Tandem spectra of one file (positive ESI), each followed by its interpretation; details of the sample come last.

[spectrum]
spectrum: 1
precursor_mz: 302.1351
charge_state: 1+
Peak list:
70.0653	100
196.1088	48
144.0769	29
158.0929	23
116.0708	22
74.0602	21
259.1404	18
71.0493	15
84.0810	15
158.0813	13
C12H20N3O6+; most likely C12H19N3O6 as [M+H]+. No structure assigned. It comes off at 10.6 min. CE 53.
Fragment ions: 70.0653: C4H8N+; 71.0493: C4H7O+; 74.0602: C3H8NO+; 84.0810: C5H10N+; 116.0708: C5H10NO2+; 144.0769: C5H10N3O2+; 158.0813: C7H12NO3+; 158.0929: C6H12N3O2+; 196.1088: C9H14N3O2+

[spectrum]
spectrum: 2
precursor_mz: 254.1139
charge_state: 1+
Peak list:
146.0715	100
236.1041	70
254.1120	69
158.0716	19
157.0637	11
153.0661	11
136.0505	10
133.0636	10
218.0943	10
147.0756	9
No annotation. It comes off at 10.7 min. CE 53.

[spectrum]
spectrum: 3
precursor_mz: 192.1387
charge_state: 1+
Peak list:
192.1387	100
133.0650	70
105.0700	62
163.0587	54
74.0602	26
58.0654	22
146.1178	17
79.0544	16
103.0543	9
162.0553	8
Ion formula C12H18NO+; adduct and structure open. It comes off at 10.9 min. CE 53.
Fragment ions: 58.0654: C3H8N+; 74.0602: C3H8NO+; 79.0544: C6H7+; 103.0543: C8H7+ (C4H11NO lost); 105.0700: C8H9+ (C4H9NO lost); 133.0650: C9H9O+ (C3H9N lost); 192.1387: precursor

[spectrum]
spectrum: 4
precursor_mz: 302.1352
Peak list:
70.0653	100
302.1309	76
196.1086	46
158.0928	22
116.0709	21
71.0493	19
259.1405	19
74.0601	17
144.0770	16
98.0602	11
Not annotated. It comes off at 10.9 min. CE 53.

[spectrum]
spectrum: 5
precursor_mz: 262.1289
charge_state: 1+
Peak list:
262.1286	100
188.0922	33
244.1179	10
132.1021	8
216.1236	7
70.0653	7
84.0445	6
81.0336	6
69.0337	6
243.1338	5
Ion formula C11H20NO6+; adduct and structure open. It comes off at 10.5 min. CE 53.
Fragment ions: 69.0337: C4H5O+; 70.0653: C4H8N+; 81.0336: C5H5O+; 84.0445: C4H6NO+; 132.1021: C6H14NO2+; 188.0922: C8H14NO4+ (C3H6O2 lost); 216.1236: C10H18NO4+ (CH2O2 lost); 244.1179: C11H18NO5+ (H2O lost); 262.1286: precursor

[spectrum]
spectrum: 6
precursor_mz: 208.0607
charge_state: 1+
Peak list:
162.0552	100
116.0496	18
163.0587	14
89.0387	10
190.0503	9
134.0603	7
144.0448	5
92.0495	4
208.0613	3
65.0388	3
Ion formula C10H10NO4+; adduct and structure open. Class: Indoles and derivatives. It comes off at 10.6 min. CE 53.
Fragment ions: 89.0387: C7H5+; 92.0495: C6H6N+; 116.0496: C8H6N+ (C2H4O4 lost); 134.0603: C8H8NO+ (C2H2O3 lost); 144.0448: C9H6NO+ (CH2O2 + H2O lost); 162.0552: C9H8NO2+ (CH2O2 lost); 190.0503: C10H8NO3+ (H2O lost); 208.0613: precursor

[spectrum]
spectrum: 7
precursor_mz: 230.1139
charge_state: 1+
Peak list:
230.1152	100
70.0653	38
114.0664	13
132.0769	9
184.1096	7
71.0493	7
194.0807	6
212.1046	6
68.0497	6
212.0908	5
C9H16N3O4+; most likely C9H15N3O4 as [M+H]+. No structure assigned. It comes off at 10.6 min. CE 53.
Fragment ions: 68.0497: C4H6N+; 70.0653: C4H8N+; 71.0493: C4H7O+; 114.0664: C4H8N3O+; 132.0769: C4H10N3O2+ (C5H6O2 lost); 230.1152: precursor

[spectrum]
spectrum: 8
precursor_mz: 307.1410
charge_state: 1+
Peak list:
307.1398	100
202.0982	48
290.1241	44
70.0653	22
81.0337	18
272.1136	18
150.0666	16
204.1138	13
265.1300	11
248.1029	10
C14H19N4O4+; most likely C14H18N4O4 as [M+H]+. No structure assigned. Class: Carboxylic acids and derivatives. It comes off at 10.7 min. CE 53.
Fragment ions: 70.0653: C4H8N+; 81.0337: C5H5O+; 150.0666: C7H8N3O+; 202.0982: C11H12N3O+; 204.1138: C11H14N3O+; 248.1029: C12H14N3O3+ (C2H5NO lost); 265.1300: C12H17N4O3+ (C2H2O lost); 307.1398: precursor
Ranked candidates for C14H18N4O4 [M+H]+: CC(=O)NC(CCCNc1nc2ccc(O)cc2[nH]1)C(=O)O (in silico): 0.15; not listed: 0.85

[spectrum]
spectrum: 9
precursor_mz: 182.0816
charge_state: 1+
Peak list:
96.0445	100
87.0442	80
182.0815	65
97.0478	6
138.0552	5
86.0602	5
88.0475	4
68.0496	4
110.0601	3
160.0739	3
Ion formula C9H12NO3+; adduct and structure open. It comes off at 10.5 min. CE 53.
Fragment ions: 86.0602: C4H8NO+ (C5H4O2 lost); 87.0442: C4H7O2+ (C5H5NO lost); 96.0445: C5H6NO+ (C4H6O2 lost); 138.0552: C7H8NO2+ (C2H4O lost); 182.0815: precursor

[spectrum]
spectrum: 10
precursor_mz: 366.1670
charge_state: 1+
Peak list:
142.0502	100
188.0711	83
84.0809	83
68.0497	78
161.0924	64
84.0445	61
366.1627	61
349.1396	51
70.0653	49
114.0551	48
No annotation. It comes off at 10.7 min. CE 53.

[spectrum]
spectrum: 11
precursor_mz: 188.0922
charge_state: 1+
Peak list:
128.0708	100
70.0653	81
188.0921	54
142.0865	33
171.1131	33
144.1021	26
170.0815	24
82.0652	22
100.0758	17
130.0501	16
Ion formula C8H14NO4+; adduct and structure open. It comes off at 10.9 min. CE 53.
Fragment ions: 70.0653: C4H8N+; 82.0652: C5H8N+; 100.0758: C5H10NO+ (C3H4O3 lost); 128.0708: C6H10NO2+ (C2H4O2 lost); 130.0501: C5H8NO3+ (C3H6O lost); 142.0865: C7H12NO2+ (CH2O2 lost); 144.1021: C7H14NO2+ (CO2 lost); 170.0815: C8H12NO3+ (H2O lost); 188.0921: precursor

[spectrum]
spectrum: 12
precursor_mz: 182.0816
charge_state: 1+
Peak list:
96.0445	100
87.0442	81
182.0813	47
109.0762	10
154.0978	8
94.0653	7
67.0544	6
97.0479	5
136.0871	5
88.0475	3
Ion formula C9H12NO3+; adduct and structure open. It comes off at 10.8 min. CE 53.
Fragment ions: 67.0544: C5H7+; 87.0442: C4H7O2+ (C5H5NO lost); 94.0653: C6H8N+ (C3H4O3 lost); 96.0445: C5H6NO+ (C4H6O2 lost); 182.0813: precursor
Ranked candidates for C9H11NO3 [M+H]+: 4-(4-oxo-1-pyridinyl)butanoic acid, O=C(O)CCCn1ccc(=O)cc1: 0.37; O=C([O-])CCC[n+]1cccc(O)c1 (in silico): 0.03; not listed: 0.60

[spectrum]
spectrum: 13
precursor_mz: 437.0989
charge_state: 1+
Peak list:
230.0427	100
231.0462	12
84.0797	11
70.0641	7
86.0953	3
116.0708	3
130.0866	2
Unassigned. It comes off at 10.8 min. CE 53.

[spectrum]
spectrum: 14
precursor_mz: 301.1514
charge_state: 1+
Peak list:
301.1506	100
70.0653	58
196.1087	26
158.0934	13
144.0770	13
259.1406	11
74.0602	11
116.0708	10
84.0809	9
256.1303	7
C12H21N4O5+; most likely C12H20N4O5 as [M+H]+. No structure assigned. It comes off at 10.5 min. CE 53.
Fragment ions: 70.0653: C4H8N+; 74.0602: C3H8NO+; 84.0809: C5H10N+; 116.0708: C5H10NO2+; 144.0770: C5H10N3O2+; 158.0934: C6H12N3O2+; 196.1087: C9H14N3O2+; 256.1303: C11H18N3O4+ (CH3NO lost); 259.1406: C10H19N4O4+ (C2H2O lost); 301.1506: precursor

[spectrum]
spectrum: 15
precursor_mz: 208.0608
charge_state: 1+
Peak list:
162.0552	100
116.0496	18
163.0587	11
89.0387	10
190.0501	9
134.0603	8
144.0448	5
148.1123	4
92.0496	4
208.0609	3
C10H10NO4+; most likely C10H9NO4 as [M+H]+. No structure assigned. Class: Indoles and derivatives. It comes off at 10.5 min. CE 53.
Fragment ions: 89.0387: C7H5+; 92.0496: C6H6N+; 116.0496: C8H6N+ (C2H4O4 lost); 134.0603: C8H8NO+ (C2H2O3 lost); 144.0448: C9H6NO+ (CH2O2 + H2O lost); 162.0552: C9H8NO2+ (CH2O2 lost); 190.0501: C10H8NO3+ (H2O lost); 208.0609: precursor
Ranked candidates for C10H9NO4 [M+H]+: 2-(7-hydroxy-2-oxo-1,3-dihydroindol-3-yl)acetic acid, O=C(O)CC1C(=O)Nc2c(O)cccc21: 0.14; 2-(6-hydroxy-2-oxo-1,3-dihydroindol-3-yl)acetic acid, O=C(O)CC1C(=O)Nc2cc(O)ccc21: 0.05; 2-(5-hydroxy-2-oxo-1,3-dihydroindol-3-yl)acetic acid, O=C(O)CC1C(=O)Nc2ccc(O)cc21 (in silico): 0.03; not listed: 0.78

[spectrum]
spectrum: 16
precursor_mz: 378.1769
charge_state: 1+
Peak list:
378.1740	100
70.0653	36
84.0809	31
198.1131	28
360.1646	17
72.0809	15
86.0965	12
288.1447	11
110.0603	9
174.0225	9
Not annotated. It comes off at 10.5 min. CE 53.

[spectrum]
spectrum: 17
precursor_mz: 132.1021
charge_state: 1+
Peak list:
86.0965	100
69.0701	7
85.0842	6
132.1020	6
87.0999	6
Ion formula C6H14NO2+; adduct and structure open. Class: Carboxylic acids and derivatives. May be an in-source fragment. It comes off at 10.8 min. CE 53.
Fragment ions: 69.0701: C5H9+ (CH5NO2 lost); 86.0965: C5H12N+ (CH2O2 lost); 132.1020: precursor

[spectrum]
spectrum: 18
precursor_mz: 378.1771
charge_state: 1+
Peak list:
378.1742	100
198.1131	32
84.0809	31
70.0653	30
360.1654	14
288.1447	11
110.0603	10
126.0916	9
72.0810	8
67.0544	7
Unknown. It comes off at 10.8 min. CE 53.

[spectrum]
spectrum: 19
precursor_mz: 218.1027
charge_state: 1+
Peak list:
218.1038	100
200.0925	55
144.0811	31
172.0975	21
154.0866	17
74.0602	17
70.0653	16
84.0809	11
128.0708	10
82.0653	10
Ion formula C9H16NO5+; adduct and structure open. It comes off at 10.6 min. CE 53.
Fragment ions: 70.0653: C4H8N+; 74.0602: C3H8NO+; 82.0653: C5H8N+; 84.0809: C5H10N+; 128.0708: C6H10NO2+ (C3H6O3 lost); 154.0866: C8H12NO2+ (CH2O2 + H2O lost); 172.0975: C8H14NO3+ (CH2O2 lost); 200.0925: C9H14NO4+ (H2O lost); 218.1038: precursor

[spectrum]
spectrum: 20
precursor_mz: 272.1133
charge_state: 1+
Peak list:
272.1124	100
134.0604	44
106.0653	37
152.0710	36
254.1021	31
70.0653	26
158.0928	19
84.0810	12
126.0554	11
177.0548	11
Ion formula C12H18NO6+; adduct and structure open. It comes off at 10.6 min. CE 53.
Fragment ions: 70.0653: C4H8N+; 84.0810: C5H10N+; 106.0653: C7H8N+; 126.0554: C6H8NO2+; 134.0604: C8H8NO+; 152.0710: C8H10NO2+; 177.0548: C10H9O3+ (C2H9NO3 lost); 254.1021: C12H16NO5+ (H2O lost); 272.1124: precursor

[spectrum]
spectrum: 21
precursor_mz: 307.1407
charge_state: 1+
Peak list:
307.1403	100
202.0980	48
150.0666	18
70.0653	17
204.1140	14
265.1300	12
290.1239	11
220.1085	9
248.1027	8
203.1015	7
C14H19N4O4+; most likely C14H18N4O4 as [M+H]+. No structure assigned. Class: Carboxylic acids and derivatives. It comes off at 10.9 min. CE 53.
Fragment ions: 70.0653: C4H8N+; 150.0666: C7H8N3O+; 202.0980: C11H12N3O+; 204.1140: C11H14N3O+; 220.1085: C11H14N3O2+ (C3H5NO2 lost); 248.1027: C12H14N3O3+ (C2H5NO lost); 265.1300: C12H17N4O3+ (C2H2O lost); 307.1403: precursor
Ranked candidates for C14H18N4O4 [M+H]+: CC(=O)NC(CCCNc1nc2ccc(O)cc2[nH]1)C(=O)O (in silico): 0.15; not listed: 0.85

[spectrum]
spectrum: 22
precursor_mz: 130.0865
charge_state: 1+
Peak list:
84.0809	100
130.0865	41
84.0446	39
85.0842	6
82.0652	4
Ion formula C6H12NO2+; adduct and structure open. Class: Carboxylic acids and derivatives. It comes off at 10.6 min. CE 53.
Fragment ions: 84.0446: C4H6NO+ (C2H6O lost); 84.0809: C5H10N+ (CH2O2 lost); 130.0865: precursor

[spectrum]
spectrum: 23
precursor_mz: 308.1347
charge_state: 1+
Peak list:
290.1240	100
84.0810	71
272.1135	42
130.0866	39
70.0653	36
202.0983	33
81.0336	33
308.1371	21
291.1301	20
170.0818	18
C12H22NO8+; most likely C12H21NO8 as [M+H]+. No structure assigned. It comes off at 10.6 min. CE 53.
Fragment ions: 70.0653: C4H8N+; 81.0336: C5H5O+; 84.0810: C5H10N+; 130.0866: C6H12NO2+; 170.0818: C8H12NO3+; 272.1135: C12H18NO6+ (2 H2O lost); 290.1240: C12H20NO7+ (H2O lost); 308.1371: precursor

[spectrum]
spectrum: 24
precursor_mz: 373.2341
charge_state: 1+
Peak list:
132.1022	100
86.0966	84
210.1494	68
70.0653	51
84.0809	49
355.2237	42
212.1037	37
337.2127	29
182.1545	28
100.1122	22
Ion formula C18H33N2O6+; adduct and structure open. Class: Carboxylic acids and derivatives. It comes off at 10.5 min. CE 53.
Fragment ions: 70.0653: C4H8N+; 84.0809: C5H10N+; 86.0966: C5H12N+; 100.1122: C6H14N+; 132.1022: C6H14NO2+; 182.1545: C11H20NO+; 210.1494: C12H20NO2+; 212.1037: C11H16O4+•; 337.2127: C18H29N2O4+ (2 H2O lost); 355.2237: C18H31N2O5+ (H2O lost)

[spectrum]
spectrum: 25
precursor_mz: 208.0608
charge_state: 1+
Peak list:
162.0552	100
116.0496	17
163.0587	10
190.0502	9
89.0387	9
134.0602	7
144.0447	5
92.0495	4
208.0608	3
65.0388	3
Ion formula C10H10NO4+; adduct and structure open. It comes off at 10.5 min. CE 53.
Fragment ions: 89.0387: C7H5+; 116.0496: C8H6N+ (C2H4O4 lost); 134.0602: C8H8NO+ (C2H2O3 lost); 144.0447: C9H6NO+ (CH2O2 + H2O lost); 162.0552: C9H8NO2+ (CH2O2 lost); 190.0502: C10H8NO3+ (H2O lost); 208.0608: precursor

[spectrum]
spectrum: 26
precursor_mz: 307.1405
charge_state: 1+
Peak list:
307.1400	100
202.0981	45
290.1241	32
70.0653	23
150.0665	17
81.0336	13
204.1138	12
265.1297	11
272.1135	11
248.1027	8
C14H19N4O4+; most likely C14H18N4O4 as [M+H]+. No structure assigned. Class: Carboxylic acids and derivatives. It comes off at 10.7 min. CE 53.
Fragment ions: 70.0653: C4H8N+; 81.0336: C5H5O+; 150.0665: C7H8N3O+; 202.0981: C11H12N3O+; 204.1138: C11H14N3O+; 248.1027: C12H14N3O3+ (C2H5NO lost); 265.1297: C12H17N4O3+ (C2H2O lost); 307.1400: precursor
Ranked candidates for C14H18N4O4 [M+H]+: CC(=O)NC(CCCNc1nc2ccc(O)cc2[nH]1)C(=O)O (in silico): 0.15; not listed: 0.85

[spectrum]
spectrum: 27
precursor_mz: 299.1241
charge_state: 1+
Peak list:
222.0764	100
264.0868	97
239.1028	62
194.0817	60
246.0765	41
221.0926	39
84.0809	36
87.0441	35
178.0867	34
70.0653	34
Ion formula C13H19N2O6+; adduct and structure open. It comes off at 10.5 min. CE 53.
Fragment ions: 70.0653: C4H8N+; 84.0809: C5H10N+; 87.0441: C4H7O2+; 178.0867: C10H12NO2+; 194.0817: C10H12NO3+; 221.0926: C11H13N2O3+ (C2H6O3 lost); 222.0764: C11H12NO4+ (C2H7NO2 lost); 239.1028: C11H15N2O4+ (C2H4O2 lost); 246.0765: C13H12NO4+ (2 H2O + NH3 lost); 264.0868: C13H14NO5+ (H2O + NH3 lost)

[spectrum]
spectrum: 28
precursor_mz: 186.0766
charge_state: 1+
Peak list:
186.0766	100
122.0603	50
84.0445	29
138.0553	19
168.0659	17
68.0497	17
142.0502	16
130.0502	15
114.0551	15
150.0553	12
Ion formula C8H12NO4+; adduct and structure open. It comes off at 10.6 min. CE 53.
Fragment ions: 68.0497: C4H6N+; 84.0445: C4H6NO+; 114.0551: C5H8NO2+ (C3H4O2 lost); 122.0603: C7H8NO+ (CH2O2 + H2O lost); 130.0502: C5H8NO3+ (C3H4O lost); 138.0553: C7H8NO2+ (CH4O2 lost); 142.0502: C6H8NO3+ (C2H4O lost); 150.0553: C8H8NO2+ (2 H2O lost); 168.0659: C8H10NO3+ (H2O lost); 186.0766: precursor

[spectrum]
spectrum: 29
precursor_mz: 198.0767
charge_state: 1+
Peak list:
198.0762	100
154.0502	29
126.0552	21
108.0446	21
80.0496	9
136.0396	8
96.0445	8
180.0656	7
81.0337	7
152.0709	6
Ion formula C9H12NO4+; adduct and structure open. It comes off at 10.7 min. CE 53.
Fragment ions: 80.0496: C5H6N+; 81.0337: C5H5O+; 96.0445: C5H6NO+; 108.0446: C6H6NO+ (C3H6O3 lost); 126.0552: C6H8NO2+ (C3H4O2 lost); 136.0396: C7H6NO2+ (C2H6O2 lost); 152.0709: C8H10NO2+ (CH2O2 lost); 154.0502: C7H8NO3+ (C2H4O lost); 180.0656: C9H10NO3+ (H2O lost); 198.0762: precursor

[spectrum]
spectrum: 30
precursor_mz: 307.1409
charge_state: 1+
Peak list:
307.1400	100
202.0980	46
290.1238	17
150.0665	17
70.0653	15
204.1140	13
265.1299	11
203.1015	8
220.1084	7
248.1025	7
C14H19N4O4+; most likely C14H18N4O4 as [M+H]+. No structure assigned. It comes off at 10.8 min. CE 53.
Fragment ions: 70.0653: C4H8N+; 150.0665: C7H8N3O+; 202.0980: C11H12N3O+; 204.1140: C11H14N3O+; 220.1084: C11H14N3O2+ (C3H5NO2 lost); 248.1025: C12H14N3O3+ (C2H5NO lost); 265.1299: C12H17N4O3+ (C2H2O lost); 307.1400: precursor
Ranked candidates for C14H18N4O4 [M+H]+: CC(=O)NC(CCCNc1nc2ccc(O)cc2[nH]1)C(=O)O (in silico): 0.15; not listed: 0.85

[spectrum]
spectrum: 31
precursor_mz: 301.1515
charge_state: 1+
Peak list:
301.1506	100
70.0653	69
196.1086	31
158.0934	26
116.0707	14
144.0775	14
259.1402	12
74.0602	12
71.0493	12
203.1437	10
Ion formula C12H21N4O5+; adduct and structure open. Class: Carboxylic acids and derivatives. It comes off at 10.8 min. CE 53.
Fragment ions: 70.0653: C4H8N+; 71.0493: C4H7O+; 74.0602: C3H8NO+; 116.0707: C5H10NO2+; 144.0775: C5H10N3O2+; 158.0934: C6H12N3O2+; 196.1086: C9H14N3O2+; 259.1402: C10H19N4O4+ (C2H2O lost); 301.1506: precursor

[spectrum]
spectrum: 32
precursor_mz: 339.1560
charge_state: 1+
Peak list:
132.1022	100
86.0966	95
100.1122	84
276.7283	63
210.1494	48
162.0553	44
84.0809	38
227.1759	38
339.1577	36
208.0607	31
Formula only (level 4): C16H22N2O6, [M+H]+. It comes off at 10.6 min. CE 53.
Fragment ions: 84.0809: C5H10N+; 86.0966: C5H12N+; 100.1122: C6H14N+; 132.1022: C6H14NO2+; 162.0553: C9H8NO2+; 208.0607: C10H10NO4+; 210.1494: C12H20NO2+; 339.1577: precursor

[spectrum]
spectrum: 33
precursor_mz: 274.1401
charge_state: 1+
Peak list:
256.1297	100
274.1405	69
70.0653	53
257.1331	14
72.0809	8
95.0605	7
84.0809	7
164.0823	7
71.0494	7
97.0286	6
Ion formula C11H20N3O5+; adduct and structure open. It comes off at 10.8 min. CE 53.
Fragment ions: 70.0653: C4H8N+; 71.0494: C4H7O+; 72.0809: C4H10N+; 84.0809: C5H10N+; 95.0605: C5H7N2+; 97.0286: C5H5O2+; 164.0823: C8H10N3O+; 256.1297: C11H18N3O4+ (H2O lost); 274.1405: precursor

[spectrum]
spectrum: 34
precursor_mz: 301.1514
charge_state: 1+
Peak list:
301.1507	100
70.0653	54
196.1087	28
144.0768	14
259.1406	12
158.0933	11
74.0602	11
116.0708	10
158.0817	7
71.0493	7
Ion formula C12H21N4O5+; adduct and structure open. It comes off at 10.7 min. CE 53.
Fragment ions: 70.0653: C4H8N+; 71.0493: C4H7O+; 74.0602: C3H8NO+; 116.0708: C5H10NO2+; 144.0768: C5H10N3O2+; 158.0817: C7H12NO3+; 158.0933: C6H12N3O2+; 196.1087: C9H14N3O2+; 259.1406: C10H19N4O4+ (C2H2O lost); 301.1507: precursor

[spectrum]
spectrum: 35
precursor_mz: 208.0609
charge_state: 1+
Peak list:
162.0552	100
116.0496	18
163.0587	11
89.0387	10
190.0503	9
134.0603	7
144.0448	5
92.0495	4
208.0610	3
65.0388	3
C10H10NO4+; most likely C10H9NO4 as [M+H]+. No structure assigned. Class: Indoles and derivatives. It comes off at 10.7 min. CE 53.
Fragment ions: 89.0387: C7H5+; 92.0495: C6H6N+; 116.0496: C8H6N+ (C2H4O4 lost); 134.0603: C8H8NO+ (C2H2O3 lost); 144.0448: C9H6NO+ (CH2O2 + H2O lost); 162.0552: C9H8NO2+ (CH2O2 lost); 190.0503: C10H8NO3+ (H2O lost); 208.0610: precursor
Ranked candidates for C10H9NO4 [M+H]+: 2-(7-hydroxy-2-oxo-1,3-dihydroindol-3-yl)acetic acid, O=C(O)CC1C(=O)Nc2c(O)cccc21: 0.14; 2-(6-hydroxy-2-oxo-1,3-dihydroindol-3-yl)acetic acid, O=C(O)CC1C(=O)Nc2cc(O)ccc21: 0.05; 2-(5-hydroxy-2-oxo-1,3-dihydroindol-3-yl)acetic acid, O=C(O)CC1C(=O)Nc2ccc(O)cc21 (in silico): 0.03; not listed: 0.78

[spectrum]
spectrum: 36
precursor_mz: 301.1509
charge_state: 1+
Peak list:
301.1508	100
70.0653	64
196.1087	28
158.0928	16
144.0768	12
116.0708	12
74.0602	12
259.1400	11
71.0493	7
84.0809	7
Ion formula C12H21N4O5+; adduct and structure open. It comes off at 10.7 min. CE 53.
Fragment ions: 70.0653: C4H8N+; 71.0493: C4H7O+; 74.0602: C3H8NO+; 84.0809: C5H10N+; 116.0708: C5H10NO2+; 144.0768: C5H10N3O2+; 158.0928: C6H12N3O2+; 196.1087: C9H14N3O2+; 259.1400: C10H19N4O4+ (C2H2O lost); 301.1508: precursor

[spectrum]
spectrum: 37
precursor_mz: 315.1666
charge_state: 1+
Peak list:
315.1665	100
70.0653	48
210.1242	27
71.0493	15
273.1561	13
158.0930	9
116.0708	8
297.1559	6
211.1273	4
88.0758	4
Ion formula C13H23N4O5+; adduct and structure open. Class: Carboxylic acids and derivatives. It comes off at 10.5 min. CE 53.
Fragment ions: 70.0653: C4H8N+; 71.0493: C4H7O+; 88.0758: C4H10NO+; 116.0708: C5H10NO2+; 158.0930: C6H12N3O2+; 210.1242: C10H16N3O2+; 273.1561: C11H21N4O4+ (C2H2O lost); 297.1559: C13H21N4O4+ (H2O lost); 315.1665: precursor

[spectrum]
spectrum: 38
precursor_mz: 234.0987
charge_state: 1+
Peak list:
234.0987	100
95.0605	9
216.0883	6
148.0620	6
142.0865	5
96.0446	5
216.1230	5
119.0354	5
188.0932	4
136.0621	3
C10H12N5O2+; most likely C10H11N5O2 as [M+H]+. No structure assigned. It comes off at 10.5 min. CE 53.
Fragment ions: 95.0605: C5H7N2+; 96.0446: C5H6NO+; 119.0354: C5H3N4+; 136.0621: C5H6N5+ (C5H6O2 lost); 148.0620: C6H6N5+ (C4H6O2 lost); 188.0932: C9H10N5+ (CH2O2 lost); 216.0883: C10H10N5O+ (H2O lost); 234.0987: precursor
Ranked candidates for C10H11N5O2 [M+H]+: 1-(7H-purin-6-yl)pyrrolidine-3-carboxylic acid, O=C(O)C1CCN(c2ncnc3nc[nH]c23)C1: 0.50; not listed: 0.50

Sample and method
Organism listed for the study: Mus musculus
Mass spectrometer: Thermo Q Exactive Orbitrap
Run details: material: Feces; chromatography: HILIC; Merck SeQuant ZIC-pHILIC (150 x 2.1mm,5um)
Title: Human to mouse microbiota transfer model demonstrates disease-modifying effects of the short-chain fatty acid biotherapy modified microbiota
